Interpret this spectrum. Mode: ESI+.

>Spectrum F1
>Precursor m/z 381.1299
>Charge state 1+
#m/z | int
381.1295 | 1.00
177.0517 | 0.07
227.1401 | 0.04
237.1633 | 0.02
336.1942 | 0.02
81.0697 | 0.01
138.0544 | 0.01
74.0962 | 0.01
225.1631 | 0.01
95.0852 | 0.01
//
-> The ion is C20H22NaO6+. Estimated probability 0.93. RT 6.0 min.
Annotated peaks: 81.0697 = C6H9+; 95.0852 = C7H11+; 177.0517 = C8H10NaO3+; 225.1631 = C17H21+; 381.1295 = C20H22NaO6+ precursor

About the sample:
Species: Alternaria
Mass spectrometer: Q Exactive
Method: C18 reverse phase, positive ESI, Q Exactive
Time: 3 weeks
Material: fungal culture extract
Extract: ethyl acetate
Study: Chemical and Genetic Fungal Diversity
Accession: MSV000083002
